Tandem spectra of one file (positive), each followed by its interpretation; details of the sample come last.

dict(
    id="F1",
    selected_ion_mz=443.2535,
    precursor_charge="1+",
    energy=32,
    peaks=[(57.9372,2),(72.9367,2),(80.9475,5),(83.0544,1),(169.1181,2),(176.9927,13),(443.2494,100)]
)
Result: Not annotated. Eluted at 15.6 min.

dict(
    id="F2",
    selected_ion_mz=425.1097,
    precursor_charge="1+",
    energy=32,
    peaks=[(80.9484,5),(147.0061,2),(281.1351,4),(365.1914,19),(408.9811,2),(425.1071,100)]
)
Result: Unassigned. Eluted at 15.6 min.

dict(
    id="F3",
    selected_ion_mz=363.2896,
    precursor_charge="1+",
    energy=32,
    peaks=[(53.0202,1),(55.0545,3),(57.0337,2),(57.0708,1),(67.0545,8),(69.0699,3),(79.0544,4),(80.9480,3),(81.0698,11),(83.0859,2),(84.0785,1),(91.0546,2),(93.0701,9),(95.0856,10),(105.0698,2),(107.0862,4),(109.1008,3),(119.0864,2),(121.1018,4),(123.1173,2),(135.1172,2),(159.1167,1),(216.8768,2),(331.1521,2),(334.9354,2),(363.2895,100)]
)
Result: Composition C23H39O3+; not identified further. Eluted at 15.6 min.
Fragment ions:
- 55.0545 C4H7+
- 57.0337 C3H5O+
- 57.0708 C4H9+
- 67.0545 C5H7+
- 69.0699 C5H9+
- 79.0544 C6H7+
- 81.0698 C6H9+
- 83.0859 C6H11+
- 91.0546 C7H7+
- 93.0701 C7H9+
- 95.0856 C7H11+
- 105.0698 C8H9+
- 107.0862 C8H11+
- 109.1008 C8H13+
- 119.0864 C9H11+
- 121.1018 C9H13+
- 123.1173 C9H15+
- 135.1172 C10H15+
- 159.1167 C12H15+
- 363.2895 precursor

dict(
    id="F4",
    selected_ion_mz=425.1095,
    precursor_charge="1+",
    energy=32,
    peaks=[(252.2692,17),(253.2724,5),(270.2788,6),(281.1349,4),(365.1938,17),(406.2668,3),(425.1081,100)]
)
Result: No annotation. Eluted at 15.7 min.

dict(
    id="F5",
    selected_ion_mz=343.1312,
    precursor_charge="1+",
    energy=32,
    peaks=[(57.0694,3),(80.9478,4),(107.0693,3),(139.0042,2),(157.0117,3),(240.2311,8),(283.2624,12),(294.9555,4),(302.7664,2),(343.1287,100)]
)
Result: Unknown. Eluted at 15.7 min.

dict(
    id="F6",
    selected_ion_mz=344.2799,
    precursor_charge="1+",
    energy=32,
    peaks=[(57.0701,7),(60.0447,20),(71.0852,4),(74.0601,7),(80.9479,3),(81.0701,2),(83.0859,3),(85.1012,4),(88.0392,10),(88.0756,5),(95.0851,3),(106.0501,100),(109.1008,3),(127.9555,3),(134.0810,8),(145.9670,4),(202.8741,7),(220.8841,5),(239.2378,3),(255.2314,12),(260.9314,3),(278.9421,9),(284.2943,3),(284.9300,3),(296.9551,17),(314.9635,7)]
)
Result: [M+H]+ of C19H37NO4. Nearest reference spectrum Ser-C16:0, CCCCCCCCCCCCCCCC(=O)NC(CO)C(=O)O; the fit is partial, so an isomer is as likely. Chain, branch and double-bond positions are not determined. Eluted at 15.8 min.
Fragment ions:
- 57.0701 C4H9+
- 60.0447 C2H6NO+
- 71.0852 C5H11+
- 81.0701 C6H9+
- 83.0859 C6H11+
- 85.1012 C6H13+
- 88.0392 C3H6NO2+
- 95.0851 C7H11+
- 106.0501 C3H8NO3+
- 109.1008 C8H13+

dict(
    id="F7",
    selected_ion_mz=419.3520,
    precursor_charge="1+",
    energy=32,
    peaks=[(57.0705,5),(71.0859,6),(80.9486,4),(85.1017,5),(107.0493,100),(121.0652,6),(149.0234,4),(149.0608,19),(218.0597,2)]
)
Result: Composition C27H47O3+; not identified further. Class: Fatty Acyls. Eluted at 15.8 min.
Fragment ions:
- 57.0705 C4H9+
- 71.0859 C5H11+
- 85.1017 C6H13+
- 107.0493 C7H7O+
- 121.0652 C8H9O+
- 149.0608 C9H9O2+

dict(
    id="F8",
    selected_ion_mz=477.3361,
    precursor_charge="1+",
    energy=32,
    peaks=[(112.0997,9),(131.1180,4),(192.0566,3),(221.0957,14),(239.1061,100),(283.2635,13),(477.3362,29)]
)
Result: Ion C24H49N2O5S+, likely [M+H]+ of C24H48N2O5S; structure open. Eluted at 15.9 min.
Fragment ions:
- 131.1180 C6H15N2O+
- 283.2635 C18H35O2+
- 477.3362 precursor
Ranked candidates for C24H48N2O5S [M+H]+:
- CCCCCCCCCCCCCCCC(=O)OCCN1CCN(CCS(=O)(=O)O)CC1 (in silico) 0.23
- not listed 0.77

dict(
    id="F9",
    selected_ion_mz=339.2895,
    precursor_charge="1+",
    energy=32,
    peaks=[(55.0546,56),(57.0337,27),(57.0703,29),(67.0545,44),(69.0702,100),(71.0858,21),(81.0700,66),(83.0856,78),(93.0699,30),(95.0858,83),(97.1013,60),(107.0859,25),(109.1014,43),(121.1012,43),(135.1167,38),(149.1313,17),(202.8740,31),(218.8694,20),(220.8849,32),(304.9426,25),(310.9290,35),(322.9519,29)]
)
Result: Composition C21H39O3+; not identified further. Class: Glycerolipids. Possibly formed in the source. Eluted at 15.9 min.
Fragment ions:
- 55.0546 C4H7+
- 57.0337 C3H5O+
- 57.0703 C4H9+
- 67.0545 C5H7+
- 69.0702 C5H9+
- 71.0858 C5H11+
- 81.0700 C6H9+
- 83.0856 C6H11+
- 93.0699 C7H9+
- 95.0858 C7H11+
- 97.1013 C7H13+
- 107.0859 C8H11+
- 109.1014 C8H13+
- 121.1012 C9H13+
- 135.1167 C10H15+

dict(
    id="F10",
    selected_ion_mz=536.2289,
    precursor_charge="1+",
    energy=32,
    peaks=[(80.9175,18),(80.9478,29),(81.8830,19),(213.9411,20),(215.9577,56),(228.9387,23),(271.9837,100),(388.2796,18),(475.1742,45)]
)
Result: Not annotated. Eluted at 15.9 min.

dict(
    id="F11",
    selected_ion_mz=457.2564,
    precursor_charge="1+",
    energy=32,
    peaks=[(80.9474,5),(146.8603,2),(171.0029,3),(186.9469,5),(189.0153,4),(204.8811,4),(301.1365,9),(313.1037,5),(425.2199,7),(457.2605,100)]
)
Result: Unassigned. Eluted at 16.0 min.

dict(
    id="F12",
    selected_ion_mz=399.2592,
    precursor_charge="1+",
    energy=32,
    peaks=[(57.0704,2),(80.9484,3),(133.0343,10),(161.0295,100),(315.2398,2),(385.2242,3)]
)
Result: No confident match or formula. Eluted at 16.1 min.

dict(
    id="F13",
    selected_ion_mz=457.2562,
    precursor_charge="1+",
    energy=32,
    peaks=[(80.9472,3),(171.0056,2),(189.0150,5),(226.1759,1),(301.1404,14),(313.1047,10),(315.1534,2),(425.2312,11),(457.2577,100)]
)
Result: Ion C25H38NaO6+, likely [M+Na]+ of C25H38O6; structure open. Eluted at 16.1 min.
Fragment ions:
- 301.1404 C16H22NaO4+
- 313.1047 C16H18NaO5+
- 425.2312 C24H34NaO5+
- 457.2577 precursor

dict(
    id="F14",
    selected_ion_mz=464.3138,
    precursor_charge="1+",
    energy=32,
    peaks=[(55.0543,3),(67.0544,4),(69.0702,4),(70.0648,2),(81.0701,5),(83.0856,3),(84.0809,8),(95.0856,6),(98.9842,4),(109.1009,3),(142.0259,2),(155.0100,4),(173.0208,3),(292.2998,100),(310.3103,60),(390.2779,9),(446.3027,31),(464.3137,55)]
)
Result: Ion C23H47NO6P+, likely [M+H]+ of C23H46NO6P; structure open. Class: Glycerophospholipids. Eluted at 16.1 min.
Fragment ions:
- 81.0701 C6H9+
- 84.0809 C5H10N+
- 95.0856 C7H11+
- 292.2998 C20H38N+
- 310.3103 C20H40NO+
- 390.2779 C20H41NO4P+
- 446.3027 C23H45NO5P+
- 464.3137 precursor
Ranked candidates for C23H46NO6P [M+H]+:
- CCCCCC=CCC=CCCCCCCCCNCCOP(=O)(O)OCC(O)CO (in silico) 0.13
- not listed 0.87

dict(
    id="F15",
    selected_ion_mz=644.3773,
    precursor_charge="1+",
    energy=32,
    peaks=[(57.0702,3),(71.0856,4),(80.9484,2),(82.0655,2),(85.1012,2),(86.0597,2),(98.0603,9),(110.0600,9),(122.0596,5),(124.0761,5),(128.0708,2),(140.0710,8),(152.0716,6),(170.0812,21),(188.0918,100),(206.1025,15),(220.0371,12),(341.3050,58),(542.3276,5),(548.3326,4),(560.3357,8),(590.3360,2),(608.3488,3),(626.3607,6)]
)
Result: Ion C29H59NO12P+, likely [M+H]+ of C29H58NO12P; structure open. Class: Glycerophospholipids. Eluted at 16.1 min.
Fragment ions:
- 98.0603 C5H8NO+
- 110.0600 C6H8NO+
- 122.0596 C7H8NO+
- 124.0761 C7H10NO+
- 140.0710 C7H10NO2+
- 152.0716 C8H10NO2+
- 170.0812 C8H12NO3+
- 188.0918 C8H14NO4+
- 206.1025 C8H16NO5+
- 220.0371 C7H11NO5P+
- 341.3050 C21H41O3+
- 560.3357 C28H51NO8P+
Ranked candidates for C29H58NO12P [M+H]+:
- CCCCCCCCCCCCCCCCCC(=O)OCC(O)COP(=O)(O)OCCNCC1(O)OCC(O)C(O)C1O 0.09
- CCCCCCCCCCCCCCCCCC(=O)OC(CO)COP(=O)(O)OCCNCC1(O)OCC(O)C(O)C1O 0.04
- not listed 0.87

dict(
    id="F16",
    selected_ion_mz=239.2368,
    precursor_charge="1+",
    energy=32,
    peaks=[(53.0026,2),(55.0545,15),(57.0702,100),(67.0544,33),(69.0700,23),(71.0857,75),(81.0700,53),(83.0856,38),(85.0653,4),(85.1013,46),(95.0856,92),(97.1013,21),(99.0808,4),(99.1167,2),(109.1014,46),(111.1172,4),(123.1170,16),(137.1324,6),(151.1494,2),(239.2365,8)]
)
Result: Composition C16H31O+; not identified further. Eluted at 16.2 min.
Fragment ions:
- 55.0545 C4H7+
- 57.0702 C4H9+
- 67.0544 C5H7+
- 69.0700 C5H9+
- 71.0857 C5H11+
- 81.0700 C6H9+
- 83.0856 C6H11+
- 85.1013 C6H13+
- 95.0856 C7H11+
- 97.1013 C7H13+
- 109.1014 C8H13+
- 111.1172 C8H15+
- 123.1170 C9H15+
- 137.1324 C10H17+
- 239.2365 precursor

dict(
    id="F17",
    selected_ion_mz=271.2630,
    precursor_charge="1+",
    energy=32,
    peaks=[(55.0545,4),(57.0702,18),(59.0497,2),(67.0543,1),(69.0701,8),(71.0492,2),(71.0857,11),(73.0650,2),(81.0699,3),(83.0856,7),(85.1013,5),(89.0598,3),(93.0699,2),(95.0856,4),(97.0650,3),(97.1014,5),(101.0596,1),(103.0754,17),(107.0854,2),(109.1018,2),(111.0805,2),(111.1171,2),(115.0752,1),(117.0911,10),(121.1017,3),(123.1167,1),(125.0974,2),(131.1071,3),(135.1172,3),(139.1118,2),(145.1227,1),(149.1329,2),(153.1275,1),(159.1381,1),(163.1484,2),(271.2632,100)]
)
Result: Ion C17H35O2+, likely [M+H]+ of C17H34O2; structure open. Class: Fatty Acyls. Eluted at 16.2 min.
Fragment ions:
- 55.0545 C4H7+
- 57.0702 C4H9+
- 59.0497 C3H7O+
- 67.0543 C5H7+
- 69.0701 C5H9+
- 71.0492 C4H7O+
- 71.0857 C5H11+
- 73.0650 C4H9O+
- 81.0699 C6H9+
- 83.0856 C6H11+
- 85.1013 C6H13+
- 93.0699 C7H9+
- 95.0856 C7H11+
- 97.0650 C6H9O+
- 97.1014 C7H13+
- 101.0596 C5H9O2+
- 103.0754 C5H11O2+
- 107.0854 C8H11+
- 109.1018 C8H13+
- 111.0805 C7H11O+
- 111.1171 C8H15+
- 115.0752 C6H11O2+
- 117.0911 C6H13O2+
- 121.1017 C9H13+
- 123.1167 C9H15+
- 131.1071 C7H15O2+
- 135.1172 C10H15+
- 139.1118 C9H15O+
- 145.1227 C8H17O2+
- 149.1329 C11H17+
- 159.1381 C9H19O2+
- 271.2632 precursor
Ranked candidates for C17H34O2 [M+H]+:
- Methyl hexadecanoate, CCCCCCCCCCCCCCCC(=O)OC 0.38
- not listed 0.62

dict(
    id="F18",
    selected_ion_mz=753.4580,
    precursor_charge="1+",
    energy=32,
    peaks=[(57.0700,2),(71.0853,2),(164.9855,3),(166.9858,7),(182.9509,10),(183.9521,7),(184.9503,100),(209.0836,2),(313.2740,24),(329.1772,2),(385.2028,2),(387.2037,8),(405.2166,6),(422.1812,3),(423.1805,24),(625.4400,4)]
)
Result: Not annotated. Eluted at 16.2 min.

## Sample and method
Organism or sample type: Homo sapiens
MS platform: Thermo Q Exactive HF-X Orbitrap
Preparation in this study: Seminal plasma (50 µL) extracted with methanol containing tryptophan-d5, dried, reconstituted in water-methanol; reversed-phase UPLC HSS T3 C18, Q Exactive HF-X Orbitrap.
Clinical group: low semen quality
Birth outcome: Not-live birth
Material: seminal plasma
Sample: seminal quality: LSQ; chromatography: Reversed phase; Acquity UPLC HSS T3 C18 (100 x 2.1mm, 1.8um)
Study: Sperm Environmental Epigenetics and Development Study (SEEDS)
